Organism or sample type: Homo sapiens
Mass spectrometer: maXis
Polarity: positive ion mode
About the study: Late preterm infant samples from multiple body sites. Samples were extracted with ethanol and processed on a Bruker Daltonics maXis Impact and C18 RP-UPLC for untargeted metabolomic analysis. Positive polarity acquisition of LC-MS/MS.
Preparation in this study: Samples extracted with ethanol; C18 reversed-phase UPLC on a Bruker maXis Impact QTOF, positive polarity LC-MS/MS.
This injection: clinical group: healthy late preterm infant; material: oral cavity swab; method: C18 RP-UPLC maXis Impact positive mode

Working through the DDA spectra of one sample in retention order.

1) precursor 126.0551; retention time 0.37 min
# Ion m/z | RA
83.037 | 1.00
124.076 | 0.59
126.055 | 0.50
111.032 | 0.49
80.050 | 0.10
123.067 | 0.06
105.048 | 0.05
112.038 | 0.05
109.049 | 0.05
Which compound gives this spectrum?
Ion C6H8NO2+, likely [M+H]+ of C6H7NO2; structure open. (p = 0.97).
Peak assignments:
m/z 80.050 C5H6N+ (CH2O2 lost)
m/z 112.038 C5H6NO2+ (CH2 lost)
m/z 126.055 C6H8NO2+ precursor

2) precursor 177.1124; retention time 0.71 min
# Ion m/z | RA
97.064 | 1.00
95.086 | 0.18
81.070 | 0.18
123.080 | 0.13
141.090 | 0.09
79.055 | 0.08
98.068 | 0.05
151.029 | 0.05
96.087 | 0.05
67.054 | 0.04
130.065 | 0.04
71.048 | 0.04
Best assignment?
Ion C8H17O4+, likely [M+H]+ of C8H16O4; structure open. (p = 0.97).
Possible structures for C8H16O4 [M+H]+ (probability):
0.14 CC(O)C1(O)CCC(O)OC1C (in silico)
0.10 2,4,6-trimethyloxane-3,4,5-triol, CC1OC(C)C(O)C(C)(O)C1O
0.76 something else
Peak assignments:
m/z 79.055 C6H7+ (C2H10O4 lost)
m/z 81.070 C6H9+ (C2H8O4 lost)
m/z 95.086 C7H11+ (CH6O4 lost)
m/z 97.064 C6H9O+ (C2H8O3 lost)
m/z 123.080 C8H11O+ (3 H2O lost)
m/z 141.090 C8H13O2+ (2 H2O lost)

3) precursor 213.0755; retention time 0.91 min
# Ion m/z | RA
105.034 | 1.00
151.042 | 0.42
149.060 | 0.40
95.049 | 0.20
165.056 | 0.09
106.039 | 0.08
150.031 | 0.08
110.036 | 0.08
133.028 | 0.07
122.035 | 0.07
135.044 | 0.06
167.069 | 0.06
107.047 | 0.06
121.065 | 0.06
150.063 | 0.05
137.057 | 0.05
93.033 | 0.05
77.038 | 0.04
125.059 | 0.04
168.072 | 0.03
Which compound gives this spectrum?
Ion C10H13O5+, likely [M+H]+ of C10H12O5; structure open. (p = 0.92).
Peak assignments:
m/z 77.038 C6H5+
m/z 93.033 C6H5O+
m/z 95.049 C6H7O+
m/z 105.034 C7H5O+
m/z 121.065 C8H9O+ (C2H4O4 lost)
m/z 133.028 C8H5O2+ (C2H8O3 lost)
m/z 135.044 C8H7O2+ (C2H6O3 lost)
m/z 149.060 C9H9O2+ (CH2O2 + H2O lost)
m/z 165.056 C9H9O3+ (CH4O2 lost)
m/z 167.069 C9H11O3+ (CH2O2 lost)

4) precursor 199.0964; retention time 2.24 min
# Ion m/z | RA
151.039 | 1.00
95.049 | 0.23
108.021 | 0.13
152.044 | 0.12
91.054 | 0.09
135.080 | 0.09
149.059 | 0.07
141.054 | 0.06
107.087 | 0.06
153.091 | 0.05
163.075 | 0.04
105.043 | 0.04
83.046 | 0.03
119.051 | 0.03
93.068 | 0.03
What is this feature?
Ion C10H15O4+, likely [M+H]+ of C10H14O4; structure open. (p = 0.91).
Peak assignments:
m/z 91.054 C7H7+
m/z 95.049 C6H7O+
m/z 107.087 C8H11+ (C2H4O4 lost)
m/z 135.080 C9H11O+ (CH2O2 + H2O lost)
m/z 141.054 C7H9O3+ (C3H6O lost)
m/z 149.059 C9H9O2+ (CH6O2 lost)
m/z 151.039 C8H7O3+ (C2H8O lost)
m/z 153.091 C9H13O2+ (CH2O2 lost)
m/z 163.075 C10H11O2+ (2 H2O lost)

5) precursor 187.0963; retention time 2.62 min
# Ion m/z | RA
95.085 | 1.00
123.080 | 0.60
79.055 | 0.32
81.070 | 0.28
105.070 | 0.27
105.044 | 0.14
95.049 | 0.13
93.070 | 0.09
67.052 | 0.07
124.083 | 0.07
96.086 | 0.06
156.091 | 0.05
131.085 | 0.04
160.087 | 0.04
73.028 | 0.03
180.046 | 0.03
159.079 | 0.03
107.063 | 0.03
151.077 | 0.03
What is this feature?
Ion C9H15O4+, likely [M+H]+ of C9H14O4; structure open. (p = 0.99).
Peak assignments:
m/z 79.055 C6H7+
m/z 81.070 C6H9+
m/z 93.070 C7H9+ (C2H6O4 lost)
m/z 95.049 C6H7O+ (C3H8O3 lost)
m/z 95.085 C7H11+ (C2H4O4 lost)
m/z 105.070 C8H9+ (CH6O4 lost)
m/z 123.080 C8H11O+ (CH2O2 + H2O lost)

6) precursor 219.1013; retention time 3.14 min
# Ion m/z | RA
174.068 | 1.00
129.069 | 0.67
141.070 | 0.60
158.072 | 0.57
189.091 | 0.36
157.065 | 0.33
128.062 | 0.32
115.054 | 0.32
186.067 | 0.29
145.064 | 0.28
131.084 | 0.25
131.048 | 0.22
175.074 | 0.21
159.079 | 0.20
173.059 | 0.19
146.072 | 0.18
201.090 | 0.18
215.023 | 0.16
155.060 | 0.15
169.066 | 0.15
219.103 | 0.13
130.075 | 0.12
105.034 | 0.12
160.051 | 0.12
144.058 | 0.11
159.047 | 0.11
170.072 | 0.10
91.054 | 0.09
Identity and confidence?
The ion is C13H15O3+. (p = 1.00).
Possible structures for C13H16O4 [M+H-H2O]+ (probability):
0.23 COc1cc(C2OCC3COCC32)ccc1O
0.09 COc1ccc(C2OCC3COCC32)cc1O
0.04 COc1cc(C23COCC2COC3)ccc1O
0.64 something else
Peak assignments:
m/z 91.054 C7H7+
m/z 105.034 C7H5O+
m/z 115.054 C9H7+
m/z 129.069 C10H9+ (C3H6O3 lost)
m/z 131.048 C9H7O+ (C4H8O2 lost)
m/z 131.084 C10H11+ (C3H4O3 lost)
m/z 141.070 C11H9+ (C2H6O3 lost)
m/z 145.064 C10H9O+ (C3H6O2 lost)
m/z 157.065 C11H9O+ (C2H6O2 lost)
m/z 159.079 C11H11O+ (C2H4O2 lost)
m/z 169.066 C12H9O+ (CH6O2 lost)
m/z 173.059 C11H9O2+ (C2H6O lost)
m/z 189.091 C12H13O2+ (CH2O lost)
m/z 201.090 C13H13O2+ (H2O lost)
m/z 219.103 C13H15O3+ precursor

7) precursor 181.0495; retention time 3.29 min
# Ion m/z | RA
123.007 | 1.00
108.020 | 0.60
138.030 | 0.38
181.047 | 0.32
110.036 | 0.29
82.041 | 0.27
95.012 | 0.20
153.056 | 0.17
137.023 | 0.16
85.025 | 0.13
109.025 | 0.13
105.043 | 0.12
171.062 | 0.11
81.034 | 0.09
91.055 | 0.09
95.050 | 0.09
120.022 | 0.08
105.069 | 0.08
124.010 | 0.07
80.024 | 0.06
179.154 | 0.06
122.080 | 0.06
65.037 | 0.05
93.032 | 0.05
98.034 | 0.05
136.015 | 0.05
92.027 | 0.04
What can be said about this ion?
The ion is C9H9O4+. Class: Benzene and substituted derivatives. (p = 1.00).
Peak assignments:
m/z 65.037 C5H5+
m/z 81.034 C5H5O+
m/z 91.055 C7H7+ (C2H2O4 lost)
m/z 93.032 C6H5O+ (C3H4O3 lost)
m/z 95.012 C5H3O2+ (C4H6O2 lost)
m/z 95.050 C6H7O+ (C3H2O3 lost)
m/z 137.023 C7H5O3+ (C2H4O lost)
m/z 153.056 C8H9O3+ (CO lost)
m/z 181.047 C9H9O4+ precursor

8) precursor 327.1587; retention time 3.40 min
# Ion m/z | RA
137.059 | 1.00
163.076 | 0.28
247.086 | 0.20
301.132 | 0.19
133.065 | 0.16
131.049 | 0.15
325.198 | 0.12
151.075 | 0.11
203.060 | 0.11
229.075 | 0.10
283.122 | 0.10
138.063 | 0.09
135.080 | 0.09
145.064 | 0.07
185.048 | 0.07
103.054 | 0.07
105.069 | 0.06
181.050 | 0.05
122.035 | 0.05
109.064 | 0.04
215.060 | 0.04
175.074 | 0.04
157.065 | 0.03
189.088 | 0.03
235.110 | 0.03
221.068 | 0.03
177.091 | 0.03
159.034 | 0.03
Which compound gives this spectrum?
The ion is C20H23O4+. (p = 1.00).
Peak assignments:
m/z 103.054 C8H7+
m/z 105.069 C8H9+
m/z 109.064 C7H9O+
m/z 131.049 C9H7O+
m/z 133.065 C9H9O+
m/z 135.080 C9H11O+
m/z 137.059 C8H9O2+
m/z 145.064 C10H9O+
m/z 151.075 C9H11O2+
m/z 163.076 C10H11O2+
m/z 181.050 C9H9O4+

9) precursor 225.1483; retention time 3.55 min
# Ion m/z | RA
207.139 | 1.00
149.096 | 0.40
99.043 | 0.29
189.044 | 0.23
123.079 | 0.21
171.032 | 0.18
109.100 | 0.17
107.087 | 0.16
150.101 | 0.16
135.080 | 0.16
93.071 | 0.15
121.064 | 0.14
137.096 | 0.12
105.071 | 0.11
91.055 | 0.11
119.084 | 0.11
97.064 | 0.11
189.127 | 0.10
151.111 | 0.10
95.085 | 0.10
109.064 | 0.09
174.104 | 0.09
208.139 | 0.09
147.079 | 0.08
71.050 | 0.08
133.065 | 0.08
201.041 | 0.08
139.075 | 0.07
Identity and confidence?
The ion is C13H21O3+. (p = 1.00).
Peak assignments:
m/z 71.050 C4H7O+
m/z 91.055 C7H7+
m/z 93.071 C7H9+
m/z 95.085 C7H11+
m/z 97.064 C6H9O+
m/z 99.043 C5H7O2+
m/z 105.071 C8H9+
m/z 107.087 C8H11+
m/z 109.064 C7H9O+
m/z 109.100 C8H13+
m/z 119.084 C9H11+
m/z 121.064 C8H9O+
m/z 123.079 C8H11O+
m/z 135.080 C9H11O+ (C4H10O2 lost)
m/z 137.096 C9H13O+ (C4H8O2 lost)
m/z 139.075 C8H11O2+ (C5H10O lost)
m/z 147.079 C10H11O+ (C3H10O2 lost)
m/z 149.096 C10H13O+ (C3H8O2 lost)
m/z 151.111 C10H15O+ (C3H6O2 lost)
m/z 189.127 C13H17O+ (2 H2O lost)
m/z 207.139 C13H19O2+ (H2O lost)

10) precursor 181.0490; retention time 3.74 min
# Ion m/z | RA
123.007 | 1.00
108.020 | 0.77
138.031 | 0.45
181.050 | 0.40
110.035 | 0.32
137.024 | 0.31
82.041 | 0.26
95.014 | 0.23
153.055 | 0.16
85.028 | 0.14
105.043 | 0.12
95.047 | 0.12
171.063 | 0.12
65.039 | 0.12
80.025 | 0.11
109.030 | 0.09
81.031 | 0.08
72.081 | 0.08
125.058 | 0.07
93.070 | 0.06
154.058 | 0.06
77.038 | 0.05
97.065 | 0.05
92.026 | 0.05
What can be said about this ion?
The ion is C9H9O4+. Class: Benzene and substituted derivatives. (p = 1.00).
Peak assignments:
m/z 65.039 C5H5+
m/z 77.038 C6H5+
m/z 85.028 C4H5O2+ (C5H4O2 lost)
m/z 93.070 C7H9+ (C2O4 lost)
m/z 95.014 C5H3O2+ (C4H6O2 lost)
m/z 95.047 C6H7O+ (C3H2O3 lost)
m/z 97.065 C6H9O+ (C3O3 lost)
m/z 109.030 C6H5O2+ (C3H4O2 lost)
m/z 125.058 C7H9O2+ (C2O2 lost)
m/z 137.024 C7H5O3+ (C2H4O lost)
m/z 153.055 C8H9O3+ (CO lost)
m/z 181.050 C9H9O4+ precursor

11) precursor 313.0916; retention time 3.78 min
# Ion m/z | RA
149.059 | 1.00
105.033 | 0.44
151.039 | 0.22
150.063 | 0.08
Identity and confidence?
Level 3: related to the [M+H]+ ion of 2-Acetyl-5-hydroxy-3-methylphenyl beta-D-glucopyranoside, CC(=O)c1c(C)cc(O)cc1OC1OC(CO)C(O)C(O)C1O, with -CH4 (-16.0313 Da). Ion C14H17O8+, neutral C14H16O8. The scaffold is a hypothesis.
Peak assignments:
m/z 105.033 C7H5O+
m/z 149.059 C9H9O2+
m/z 151.039 C8H7O3+

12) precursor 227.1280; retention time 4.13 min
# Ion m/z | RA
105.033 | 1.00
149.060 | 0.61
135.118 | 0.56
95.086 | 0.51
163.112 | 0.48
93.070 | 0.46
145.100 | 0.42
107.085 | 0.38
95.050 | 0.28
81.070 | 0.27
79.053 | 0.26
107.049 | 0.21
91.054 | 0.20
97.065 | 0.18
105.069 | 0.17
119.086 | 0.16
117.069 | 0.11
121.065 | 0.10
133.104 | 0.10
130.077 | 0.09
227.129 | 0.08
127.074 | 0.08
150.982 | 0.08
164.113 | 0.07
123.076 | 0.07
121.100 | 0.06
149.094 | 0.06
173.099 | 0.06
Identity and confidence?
The ion is C12H19O4+. (p = 1.00).
Peak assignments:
m/z 79.053 C6H7+
m/z 81.070 C6H9+
m/z 91.054 C7H7+
m/z 93.070 C7H9+
m/z 95.050 C6H7O+
m/z 95.086 C7H11+
m/z 97.065 C6H9O+
m/z 105.033 C7H5O+
m/z 105.069 C8H9+
m/z 107.049 C7H7O+
m/z 107.085 C8H11+
m/z 117.069 C9H9+
m/z 119.086 C9H11+
m/z 121.065 C8H9O+
m/z 121.100 C9H13+
m/z 127.074 C7H11O2+
m/z 135.118 C10H15+ (C2H4O4 lost)
m/z 145.100 C11H13+ (CH6O4 lost)
m/z 149.060 C9H9O2+ (C3H10O2 lost)
m/z 163.112 C11H15O+ (CH2O2 + H2O lost)
m/z 227.129 C12H19O4+ precursor

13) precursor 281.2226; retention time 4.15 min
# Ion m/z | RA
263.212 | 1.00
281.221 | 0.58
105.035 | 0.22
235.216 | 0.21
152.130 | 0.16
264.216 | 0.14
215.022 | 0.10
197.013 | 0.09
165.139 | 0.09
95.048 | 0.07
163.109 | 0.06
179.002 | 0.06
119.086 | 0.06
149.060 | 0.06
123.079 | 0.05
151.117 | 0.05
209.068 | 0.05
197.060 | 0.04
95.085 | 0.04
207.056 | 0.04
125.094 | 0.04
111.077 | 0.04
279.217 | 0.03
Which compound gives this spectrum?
Ion C16H29N2O2+, likely [M+H]+ of C16H28N2O2; structure open. (p = 0.83).
Peak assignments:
m/z 95.048 C6H7O+
m/z 95.085 C7H11+
m/z 105.035 C7H5O+
m/z 119.086 C9H11+
m/z 123.079 C8H11O+
m/z 149.060 C9H9O2+
m/z 165.139 C10H17N2+
m/z 235.216 C15H27N2+ (CH2O2 lost)
m/z 263.212 C16H27N2O+ (H2O lost)

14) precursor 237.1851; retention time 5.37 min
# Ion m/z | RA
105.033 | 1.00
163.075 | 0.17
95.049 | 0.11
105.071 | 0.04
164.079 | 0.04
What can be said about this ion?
Ion C15H25O2+, likely [M+H]+ of C15H24O2; structure open. (p = 0.92).
Peak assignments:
m/z 95.049 C6H7O+
m/z 105.033 C7H5O+

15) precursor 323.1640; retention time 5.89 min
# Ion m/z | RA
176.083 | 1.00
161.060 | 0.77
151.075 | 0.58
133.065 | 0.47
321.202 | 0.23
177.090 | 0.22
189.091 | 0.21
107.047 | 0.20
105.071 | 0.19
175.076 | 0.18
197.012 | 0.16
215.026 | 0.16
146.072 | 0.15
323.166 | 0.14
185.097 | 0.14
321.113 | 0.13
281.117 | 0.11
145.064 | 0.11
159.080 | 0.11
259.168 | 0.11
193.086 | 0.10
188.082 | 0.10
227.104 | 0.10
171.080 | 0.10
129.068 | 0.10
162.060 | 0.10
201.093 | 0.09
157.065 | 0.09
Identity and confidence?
The ion is C21H23O3+. (p = 0.94).
Peak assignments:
m/z 105.071 C8H9+
m/z 107.047 C7H7O+
m/z 133.065 C9H9O+
m/z 145.064 C10H9O+
m/z 151.075 C9H11O2+
m/z 157.065 C11H9O+
m/z 159.080 C11H11O+
m/z 161.060 C10H9O2+
m/z 171.080 C12H11O+
m/z 175.076 C11H11O2+
m/z 177.090 C11H13O2+
m/z 185.097 C13H13O+
m/z 189.091 C12H13O2+
m/z 193.086 C11H13O3+
m/z 201.093 C13H13O2+
m/z 281.117 C18H17O3+ (C3H6 lost)
m/z 323.166 C21H23O3+ precursor

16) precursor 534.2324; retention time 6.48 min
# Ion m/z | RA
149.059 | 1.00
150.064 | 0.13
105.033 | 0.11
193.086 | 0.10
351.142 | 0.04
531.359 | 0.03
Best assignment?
Ion C27H36NO10+, likely [M+NH4]+ of C27H32O10; structure open. Class: Benzene and substituted derivatives. (p = 0.93).
Possible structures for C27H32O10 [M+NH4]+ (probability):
0.17 O=C(CCCC(=O)OCCOCCOC(=O)c1ccccc1)OCCOCCOC(=O)c1ccccc1 (in silico)
0.03 CC(CC(=O)OCCOCCOC(=O)c1ccccc1)C(=O)OCCOCCOC(=O)c1ccccc1 (in silico)
0.80 something else
Peak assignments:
m/z 105.033 C7H5O+
m/z 149.059 C9H9O2+
m/z 193.086 C11H13O3+
m/z 351.142 C18H23O7+

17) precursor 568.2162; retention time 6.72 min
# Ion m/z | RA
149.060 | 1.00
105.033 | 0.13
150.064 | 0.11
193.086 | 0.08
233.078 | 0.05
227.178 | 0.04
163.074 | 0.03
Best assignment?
Ion C30H34NO10+, likely [M+NH4]+ of C30H30O10; structure open. (p = 0.96).
Possible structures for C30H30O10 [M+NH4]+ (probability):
0.19 O=C(OCCOCCOC(=O)c1ccccc1C(=O)OCCOCCOC(=O)c1ccccc1)c1ccccc1 (in silico)
0.81 something else
Peak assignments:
m/z 105.033 C7H5O+
m/z 149.060 C9H9O2+
m/z 193.086 C11H13O3+

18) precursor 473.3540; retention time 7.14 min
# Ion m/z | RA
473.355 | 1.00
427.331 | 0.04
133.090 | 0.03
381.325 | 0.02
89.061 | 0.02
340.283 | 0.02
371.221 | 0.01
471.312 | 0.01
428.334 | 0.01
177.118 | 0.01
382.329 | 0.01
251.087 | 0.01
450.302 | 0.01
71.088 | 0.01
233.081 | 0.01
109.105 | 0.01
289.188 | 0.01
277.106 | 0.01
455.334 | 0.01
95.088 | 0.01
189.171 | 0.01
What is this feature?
Not annotated.

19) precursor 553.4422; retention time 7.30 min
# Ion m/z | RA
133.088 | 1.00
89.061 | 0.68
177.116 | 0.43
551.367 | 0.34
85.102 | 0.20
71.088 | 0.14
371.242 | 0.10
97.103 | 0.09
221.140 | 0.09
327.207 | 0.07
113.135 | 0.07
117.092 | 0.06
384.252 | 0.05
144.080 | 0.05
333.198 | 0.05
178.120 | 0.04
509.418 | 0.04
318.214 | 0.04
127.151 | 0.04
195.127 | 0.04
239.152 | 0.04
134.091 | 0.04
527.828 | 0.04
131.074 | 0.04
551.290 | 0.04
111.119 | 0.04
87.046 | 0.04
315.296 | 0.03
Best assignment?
The ion is C28H61N2O8+. Another ion of the same compound would help confirm this. (p = 0.91).
Peak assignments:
m/z 85.102 C6H13+
m/z 117.092 C6H13O2+
m/z 144.080 C10H10N+
m/z 371.242 C15H35N2O8+
m/z 509.418 C26H57N2O7+ (C2H4O lost)

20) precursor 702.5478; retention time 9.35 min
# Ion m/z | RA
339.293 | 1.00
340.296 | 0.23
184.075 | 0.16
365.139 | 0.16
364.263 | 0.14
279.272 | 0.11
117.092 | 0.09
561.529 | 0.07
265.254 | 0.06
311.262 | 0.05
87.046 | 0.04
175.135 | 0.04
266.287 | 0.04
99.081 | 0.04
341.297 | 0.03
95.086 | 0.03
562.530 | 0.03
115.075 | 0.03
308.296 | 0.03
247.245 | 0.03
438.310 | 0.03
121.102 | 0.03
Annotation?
The ion is C39H77NO7P+. Class: Glycerophospholipids. (p = 1.00).
Peak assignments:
m/z 117.092 C6H13O2+
m/z 265.254 C18H33O+
m/z 266.287 C18H36N+
m/z 561.529 C37H69O3+

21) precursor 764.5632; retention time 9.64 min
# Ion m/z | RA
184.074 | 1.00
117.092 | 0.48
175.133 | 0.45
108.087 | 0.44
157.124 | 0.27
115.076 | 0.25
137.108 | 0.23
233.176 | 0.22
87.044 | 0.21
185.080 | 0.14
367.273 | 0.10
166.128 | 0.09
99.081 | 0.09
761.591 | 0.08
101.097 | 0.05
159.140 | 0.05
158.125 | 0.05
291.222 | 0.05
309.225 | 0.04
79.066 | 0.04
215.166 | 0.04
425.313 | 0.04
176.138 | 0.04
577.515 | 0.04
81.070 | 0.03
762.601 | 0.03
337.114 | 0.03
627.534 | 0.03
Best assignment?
Level 3: PC O-36:6 | C44H78NO7P | [M+H]+. Only the total of carbons and double bonds is known.
Peak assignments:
m/z 87.044 C4H7O2+
m/z 99.081 C6H11O+
m/z 101.097 C6H13O+
m/z 115.076 C6H11O2+
m/z 117.092 C6H13O2+
m/z 157.124 C9H17O2+
m/z 159.140 C9H19O2+
m/z 175.133 C9H19O3+
m/z 233.176 C12H25O4+

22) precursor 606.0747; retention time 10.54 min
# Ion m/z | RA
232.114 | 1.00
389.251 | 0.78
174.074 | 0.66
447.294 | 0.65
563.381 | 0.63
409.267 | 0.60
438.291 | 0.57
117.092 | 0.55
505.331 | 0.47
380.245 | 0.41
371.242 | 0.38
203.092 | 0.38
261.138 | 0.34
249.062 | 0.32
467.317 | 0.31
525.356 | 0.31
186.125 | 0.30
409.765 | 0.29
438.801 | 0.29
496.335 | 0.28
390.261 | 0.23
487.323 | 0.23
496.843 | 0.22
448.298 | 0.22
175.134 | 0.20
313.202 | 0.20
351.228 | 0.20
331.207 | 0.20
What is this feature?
Unknown.

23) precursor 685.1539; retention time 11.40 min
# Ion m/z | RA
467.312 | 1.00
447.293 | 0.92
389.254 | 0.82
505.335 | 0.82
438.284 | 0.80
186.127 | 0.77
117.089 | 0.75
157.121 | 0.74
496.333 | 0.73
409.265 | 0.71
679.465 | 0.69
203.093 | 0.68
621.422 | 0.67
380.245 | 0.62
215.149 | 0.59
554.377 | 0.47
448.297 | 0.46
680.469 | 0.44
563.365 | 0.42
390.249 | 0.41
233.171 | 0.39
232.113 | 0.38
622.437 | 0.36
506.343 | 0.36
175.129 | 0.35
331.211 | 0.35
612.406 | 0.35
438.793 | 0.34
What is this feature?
Unknown.

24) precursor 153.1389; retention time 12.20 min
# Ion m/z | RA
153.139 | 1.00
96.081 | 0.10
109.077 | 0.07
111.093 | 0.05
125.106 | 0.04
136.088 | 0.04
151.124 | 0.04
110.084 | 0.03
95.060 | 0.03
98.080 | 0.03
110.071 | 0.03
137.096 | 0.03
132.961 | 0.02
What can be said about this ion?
The ion is C9H17N2+. Class: Azepanes. (p = 1.00).
Peak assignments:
m/z 95.060 C5H7N2+ (C4H10 lost)
m/z 96.081 C6H10N+ (C3H7N lost)
m/z 109.077 C6H9N2+ (C3H8 lost)
m/z 111.093 C6H11N2+ (C3H6 lost)
m/z 125.106 C7H13N2+ (C2H4 lost)
m/z 153.139 C9H17N2+ precursor
